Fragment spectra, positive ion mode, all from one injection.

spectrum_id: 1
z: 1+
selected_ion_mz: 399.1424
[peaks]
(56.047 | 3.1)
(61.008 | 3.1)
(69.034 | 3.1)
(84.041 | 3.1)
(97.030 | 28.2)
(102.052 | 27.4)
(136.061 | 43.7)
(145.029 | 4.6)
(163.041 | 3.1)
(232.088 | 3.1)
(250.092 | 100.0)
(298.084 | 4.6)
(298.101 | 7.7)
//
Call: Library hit: S-adenosyl-L-methionine; C15H22N6O5S; [M+H]+; C[S+](CCC(N)C(=O)[O-])CC1OC(n2cnc3c(N)ncnc32)C(O)C1O. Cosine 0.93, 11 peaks. RT 7.8 min.
Peak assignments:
69.034 C4H5O+
250.092 C10H12N5O3+ (piece *CC1OC(n2cnc3c(N)ncnc32)C(O)C1O)

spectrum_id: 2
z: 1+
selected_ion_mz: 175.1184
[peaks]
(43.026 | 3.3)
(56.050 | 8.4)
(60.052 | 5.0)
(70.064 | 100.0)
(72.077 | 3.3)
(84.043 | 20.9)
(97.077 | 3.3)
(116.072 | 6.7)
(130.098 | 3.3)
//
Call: Level 3: C6H14N4O2 | [M+H]+ | Arginine or isomer | N=C(N)NCCCC(N)C(=O)O. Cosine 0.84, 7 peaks. RT 6.7 min.
Peak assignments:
70.064 C4H8N+ (loss of C2H7N3O2)
130.098 C5H12N3O+ (loss of CH3NO)

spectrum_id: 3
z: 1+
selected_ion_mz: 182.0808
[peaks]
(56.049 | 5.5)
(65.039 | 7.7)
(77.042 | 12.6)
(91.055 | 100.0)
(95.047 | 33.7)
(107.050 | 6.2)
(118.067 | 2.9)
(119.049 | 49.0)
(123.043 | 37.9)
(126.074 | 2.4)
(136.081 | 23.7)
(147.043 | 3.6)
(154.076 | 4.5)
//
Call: Neutral formula C9H11NO3 ([M+H]+); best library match Tyrosine, SMILES NC(Cc1ccc(O)cc1)C(=O)O. Stereochemistry is not determined. (Carboxylic acids and derivatives). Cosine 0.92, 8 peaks. RT 3.8 min.
Peak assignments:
91.055 C7H7+ benzyl/tropylium
107.050 C7H7O+ hydroxybenzyl
119.049 C8H7O+ (loss of CH5NO2)
123.043 C7H7O2+ (loss of C2H5NO)
147.043 C9H7O2+ (loss of H2O + NH3)

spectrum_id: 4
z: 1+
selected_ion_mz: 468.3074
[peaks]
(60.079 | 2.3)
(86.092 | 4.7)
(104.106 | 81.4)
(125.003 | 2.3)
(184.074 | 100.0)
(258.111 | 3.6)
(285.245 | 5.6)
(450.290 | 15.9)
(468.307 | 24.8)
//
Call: lysophosphatidylcholine; LPC 14:0; C22H46NO7P; [M+H]+. Branching and the place of the chain on the backbone are not determined. RT 3.2 min.
Peak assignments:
104.106 C5H14NO+
468.307 precursor

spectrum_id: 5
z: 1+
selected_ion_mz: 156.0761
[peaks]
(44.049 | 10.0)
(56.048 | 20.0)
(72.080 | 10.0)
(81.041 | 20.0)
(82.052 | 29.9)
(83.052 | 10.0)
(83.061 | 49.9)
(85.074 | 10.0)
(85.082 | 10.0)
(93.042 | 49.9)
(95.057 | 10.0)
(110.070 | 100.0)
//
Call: [M+H]+ of histidine (C6H9N3O2); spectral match. NC(Cc1cnc[nH]1)C(=O)O. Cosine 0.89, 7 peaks. RT 3.9 min.
Peak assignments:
56.048 C3H6N+ (loss of C3H4N2O2)
83.061 C4H7N2+ (piece *Cc1cnc[nH]1)
110.070 C5H8N3+ histidine immonium

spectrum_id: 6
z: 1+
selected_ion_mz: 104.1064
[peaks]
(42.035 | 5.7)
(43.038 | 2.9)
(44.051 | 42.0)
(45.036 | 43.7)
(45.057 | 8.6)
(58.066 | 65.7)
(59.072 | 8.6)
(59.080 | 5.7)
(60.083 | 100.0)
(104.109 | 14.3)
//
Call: Putatively Choline (C5H14NO, [M]+): C[N+](C)(C)CCO. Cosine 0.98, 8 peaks. RT 6.2 min.
Peak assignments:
44.051 C2H6N+ (loss of C3H8O)
58.066 C3H8N+ dimethyliminium

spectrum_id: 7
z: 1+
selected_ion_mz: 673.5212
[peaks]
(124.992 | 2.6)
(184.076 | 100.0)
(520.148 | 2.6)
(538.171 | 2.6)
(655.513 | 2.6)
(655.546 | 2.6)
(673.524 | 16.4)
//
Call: Likely formula C37H73N2O6P ([M+H]+, ion C37H74N2O6P+). (p = 0.99). RT 3.0 min.
Peak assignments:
184.076 C12H10NO+
673.524 precursor

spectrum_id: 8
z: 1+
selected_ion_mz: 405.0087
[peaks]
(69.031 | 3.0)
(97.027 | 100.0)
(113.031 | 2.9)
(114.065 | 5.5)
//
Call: [M+H]+ of C9H14N2O12P2: Uridine 5'-diphosphate, O=c1ccn(C2OC(COP(=O)(O)OP(=O)(O)O)C(O)C2O)c(=O)[nH]1, or an isomer much like it. Class: Pyrimidine nucleotides. (p = 0.96). RT 7.6 min.
Peak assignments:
97.027 C5H5O2+

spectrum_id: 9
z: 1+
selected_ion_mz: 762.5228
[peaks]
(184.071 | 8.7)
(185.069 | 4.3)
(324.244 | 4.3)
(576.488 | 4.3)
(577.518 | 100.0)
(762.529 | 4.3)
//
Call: Level 3: PS 34:1 | C40H76NO10P | [M+H]+. RT 3.4 min.
Peak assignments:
577.518 C37H69O4+ (loss of C3H8NO6P)
762.529 precursor

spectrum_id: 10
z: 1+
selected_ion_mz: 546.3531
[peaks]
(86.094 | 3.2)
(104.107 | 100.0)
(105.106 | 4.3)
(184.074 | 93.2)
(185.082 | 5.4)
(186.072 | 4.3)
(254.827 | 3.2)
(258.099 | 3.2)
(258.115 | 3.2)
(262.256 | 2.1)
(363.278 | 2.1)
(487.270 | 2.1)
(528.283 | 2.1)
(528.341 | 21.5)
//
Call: Fragments are those of a lysophosphatidylcholine. Mass fits LPC 20:3, C28H52NO7P, as [M+H]+. RT 3.1 min.
Peak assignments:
104.107 C5H14NO+
185.082 C9H13O4+
528.341 C28H51NO6P+ (loss of H2O)

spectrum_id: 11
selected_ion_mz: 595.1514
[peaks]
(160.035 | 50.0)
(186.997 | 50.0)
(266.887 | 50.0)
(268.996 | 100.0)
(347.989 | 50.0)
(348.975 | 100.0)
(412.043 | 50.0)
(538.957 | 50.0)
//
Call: Unassigned. RT 5.0 min.

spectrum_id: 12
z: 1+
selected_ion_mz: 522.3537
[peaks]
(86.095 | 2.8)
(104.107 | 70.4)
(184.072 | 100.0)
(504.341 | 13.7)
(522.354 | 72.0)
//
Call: LPC 18:1, C26H52NO7P, [M+H]+; lysophosphatidylcholine by its class-specific fragments. RT 3.1 min.
Peak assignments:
104.107 C5H14NO+
184.072 C5H15NO4P+
504.341 C26H51NO6P+ (loss of H2O)
522.354 precursor

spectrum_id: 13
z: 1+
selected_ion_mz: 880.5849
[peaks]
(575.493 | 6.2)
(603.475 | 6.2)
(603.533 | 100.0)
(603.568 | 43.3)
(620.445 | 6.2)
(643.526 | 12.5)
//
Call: Lipid: PI 36:2 (C45H83O13P, [M+NH4]+). RT 3.3 min.
Peak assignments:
603.475 C34H68O6P+
603.533 C39H71O4+

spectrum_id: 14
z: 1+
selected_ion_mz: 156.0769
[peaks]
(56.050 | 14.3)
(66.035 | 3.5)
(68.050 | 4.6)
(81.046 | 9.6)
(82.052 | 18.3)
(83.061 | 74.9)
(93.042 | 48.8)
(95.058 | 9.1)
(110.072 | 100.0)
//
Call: [M+H]+, C6H9N3O2, c1ncc(CC(N)C(=O)O)[nH]1, histidine [level 2]. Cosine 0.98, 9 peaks. RT 6.7 min.
Peak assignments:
56.050 C3H6N+ (loss of C3H4N2O2)
68.050 C4H6N+ (loss of C2H4N2O2)
81.046 C4H5N2+ (piece *Cc1cnc[nH]1)
83.061 C4H7N2+ (piece *Cc1cnc[nH]1)
110.072 C5H8N3+ histidine immonium

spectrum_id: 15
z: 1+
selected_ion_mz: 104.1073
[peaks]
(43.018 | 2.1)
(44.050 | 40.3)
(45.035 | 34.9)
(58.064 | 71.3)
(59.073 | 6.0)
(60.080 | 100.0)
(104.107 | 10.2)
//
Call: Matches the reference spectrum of Choline. Formula C5H14NO, ion [M]+, structure C[N+](C)(C)CCO. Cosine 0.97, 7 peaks. RT 3.5 min.
Peak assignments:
43.018 C2H3O+ (loss of C3H11N)
44.050 C2H6N+ (loss of C3H8O)
58.064 C3H8N+ dimethyliminium
60.080 C3H10N+ protonated trimethylamine
104.107 precursor

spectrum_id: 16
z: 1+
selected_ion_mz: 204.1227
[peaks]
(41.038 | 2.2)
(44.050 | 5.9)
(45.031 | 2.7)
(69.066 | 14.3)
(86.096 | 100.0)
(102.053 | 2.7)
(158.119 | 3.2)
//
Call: Composition C9H18NO4+; not identified further. Class: Carboxylic acids and derivatives. (p = 1.00). RT 3.4 min.
Peak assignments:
44.050 C2H6N+ (loss of C7H12O4)
86.096 C5H12N+ (loss of C4H6O4)

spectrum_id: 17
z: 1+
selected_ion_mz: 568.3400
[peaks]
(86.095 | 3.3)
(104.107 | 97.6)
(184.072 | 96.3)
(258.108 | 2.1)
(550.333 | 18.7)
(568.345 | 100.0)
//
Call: Lipid: LPC 22:6 (C30H50NO7P, [M+H]+). RT 3.1 min.
Peak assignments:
104.107 C5H14NO+
184.072 C5H15NO4P+
550.333 C30H49NO6P+ (loss of H2O)
568.345 precursor

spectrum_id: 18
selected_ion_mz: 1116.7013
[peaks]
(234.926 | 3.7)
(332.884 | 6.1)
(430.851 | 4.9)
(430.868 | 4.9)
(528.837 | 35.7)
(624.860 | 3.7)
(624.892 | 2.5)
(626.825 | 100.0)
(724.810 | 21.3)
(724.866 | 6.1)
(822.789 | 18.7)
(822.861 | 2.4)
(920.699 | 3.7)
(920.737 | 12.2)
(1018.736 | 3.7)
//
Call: Unassigned. RT 4.2 min.

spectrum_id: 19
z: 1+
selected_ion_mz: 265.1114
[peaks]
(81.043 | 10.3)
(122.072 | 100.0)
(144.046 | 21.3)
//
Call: Composition C12H17N4OS+; not identified further. Class: Diazines. (p = 1.00). RT 5.0 min.
Peak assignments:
81.043 C4H5N2+ (loss of C8H12N2OS)
122.072 C6H8N3+ (loss of C6H9NOS)

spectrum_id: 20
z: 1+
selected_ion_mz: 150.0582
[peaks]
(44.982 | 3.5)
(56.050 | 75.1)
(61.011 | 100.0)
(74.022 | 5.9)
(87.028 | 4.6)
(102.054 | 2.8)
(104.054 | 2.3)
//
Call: Level 2: Methionine | C5H11NO2S | [M+H]+ | CSCCC(N)C(=O)O. Compound class: Carboxylic acids and derivatives. RT 4.6 min.
Peak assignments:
56.050 C3H6N+ (loss of C2H6O2S)
61.011 C2H5S+ (loss of C3H7NO2)
102.054 C4H8NO2+ (loss of CH4S)

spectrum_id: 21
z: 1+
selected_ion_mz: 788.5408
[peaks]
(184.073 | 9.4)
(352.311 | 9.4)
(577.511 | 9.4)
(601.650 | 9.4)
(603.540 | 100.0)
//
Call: Fragments are those of a phosphatidylserine. Mass fits PS 36:2, C42H78NO10P, as [M+H]+. RT 3.3 min.

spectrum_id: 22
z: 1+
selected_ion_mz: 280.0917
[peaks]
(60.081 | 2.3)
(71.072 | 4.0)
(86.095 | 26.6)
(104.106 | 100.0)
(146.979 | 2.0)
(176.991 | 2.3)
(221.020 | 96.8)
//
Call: Putatively Glycero-3-phosphocholine (C8H20NO6P, [M+Na]+): C[N+](C)(C)CCOP(=O)([O-])OCC(O)CO. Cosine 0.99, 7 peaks. RT 6.3 min.
Peak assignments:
60.081 C3H10N+ protonated trimethylamine
86.095 C5H12N+ (loss of C3H8NaO6P)
104.106 C5H14NO+ choline
176.991 C3H7NaO5P+ (loss of C5H13NO)
221.020 C5H11NaO6P+ (piece *CCOP(=O)([O-])OCC(O)CO)

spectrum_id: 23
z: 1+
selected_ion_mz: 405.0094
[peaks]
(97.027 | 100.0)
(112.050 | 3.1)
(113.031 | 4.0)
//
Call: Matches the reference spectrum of Uridine 5'-diphosphate. Formula C9H14N2O12P2, ion [M+H]+, structure O=c1ccn(C2OC(COP(=O)(O)OP(=O)(O)O)C(O)C2O)c(=O)[nH]1. (Pyrimidine nucleotides). RT 8.0 min.
Peak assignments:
97.027 C5H5O2+

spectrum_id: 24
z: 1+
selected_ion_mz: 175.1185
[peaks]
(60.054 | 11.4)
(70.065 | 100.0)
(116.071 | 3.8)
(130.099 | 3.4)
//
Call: Arginine, C6H14N4O2, [M+H]+, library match (level 2). SMILES N=C(N)NCCCC(N)C(=O)O. Class: Organic acids and derivatives > Carboxylic acids and derivatives. RT 8.1 min.
Peak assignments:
70.065 C4H8N+ (loss of C2H7N3O2)
116.071 C5H10NO2+ (piece *CCCC(N)C(=O)O)

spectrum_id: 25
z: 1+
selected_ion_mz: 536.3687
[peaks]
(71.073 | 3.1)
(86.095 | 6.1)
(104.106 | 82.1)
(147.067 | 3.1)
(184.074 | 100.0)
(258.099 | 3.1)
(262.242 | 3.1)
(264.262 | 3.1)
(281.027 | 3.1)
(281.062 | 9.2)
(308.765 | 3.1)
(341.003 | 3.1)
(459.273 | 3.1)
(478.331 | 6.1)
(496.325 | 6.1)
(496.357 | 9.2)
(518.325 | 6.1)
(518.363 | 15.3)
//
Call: Lipid: LPC 19:1 (C27H54NO7P, [M+H]+). RT 3.1 min.
Peak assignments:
86.095 C5H12N+
104.106 C5H14NO+
478.331 C24H49NO6P+ (loss of C3H6O)
518.363 C27H53NO6P+ (loss of H2O)

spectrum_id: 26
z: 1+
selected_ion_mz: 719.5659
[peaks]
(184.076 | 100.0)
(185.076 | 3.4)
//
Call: Likely formula C39H79N2O7P ([M+H]+, ion C39H80N2O7P+). (p = 0.91). RT 3.0 min.
Peak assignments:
184.076 C12H10NO+

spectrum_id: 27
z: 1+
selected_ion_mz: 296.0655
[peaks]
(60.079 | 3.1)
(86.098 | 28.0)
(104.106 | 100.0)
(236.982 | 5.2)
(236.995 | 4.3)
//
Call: C8H20NO6P, seen as [M+K]+; assigned to Glycero-3-phosphocholine, C[N+](C)(C)CCOP(=O)([O-])OCC(O)CO. Class: Glycerophospholipids. (p = 0.94). RT 6.3 min.
Peak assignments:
86.098 C5H12N+
104.106 C5H14NO+ choline
Possible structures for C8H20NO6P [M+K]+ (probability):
94% Glycero-3-phosphocholine, C[N+](C)(C)CCOP(=O)([O-])OCC(O)CO
6% other

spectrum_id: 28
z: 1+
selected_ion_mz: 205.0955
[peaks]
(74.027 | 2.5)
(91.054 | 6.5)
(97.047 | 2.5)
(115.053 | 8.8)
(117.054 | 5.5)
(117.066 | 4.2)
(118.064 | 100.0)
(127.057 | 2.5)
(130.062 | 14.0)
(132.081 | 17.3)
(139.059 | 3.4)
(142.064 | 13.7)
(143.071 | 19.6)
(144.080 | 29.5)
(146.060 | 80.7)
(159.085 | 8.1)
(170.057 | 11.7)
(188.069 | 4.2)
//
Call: Level 2: Tryptophan | C11H12N2O2 | [M+H]+ | NC(Cc1c[nH]c2ccccc12)C(=O)O. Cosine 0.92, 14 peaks. RT 4.3 min.
Peak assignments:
91.054 C7H7+ (loss of C4H6N2O2)
115.053 C9H7+ (loss of C2H6N2O2)
117.066 C4H9N2O2+ (loss of C7H4)
118.064 C8H8N+ (piece *c1c[nH]c2ccccc12)
132.081 C9H10N+ (piece *Cc1c[nH]c2ccccc12)
142.064 C10H8N+ (loss of CH5NO2)
144.080 C10H10N+ (loss of CH3NO2)
146.060 C9H8NO+ (loss of C2H5NO)
188.069 C11H10NO2+ (loss of NH3)

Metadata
Source: Homo sapiens
Acquired on: ABI Sciex 6600 TripleTOF
Sample: material: Cultured cells; strain: PLC/PRF/5 (PLC) hepatocellular carcinoma cell line; genotype: circLARP2 knockout; chromatography: HILIC; ACQUITY UPLC BEH Amide (100 x 2.1mm,1.7um)
Data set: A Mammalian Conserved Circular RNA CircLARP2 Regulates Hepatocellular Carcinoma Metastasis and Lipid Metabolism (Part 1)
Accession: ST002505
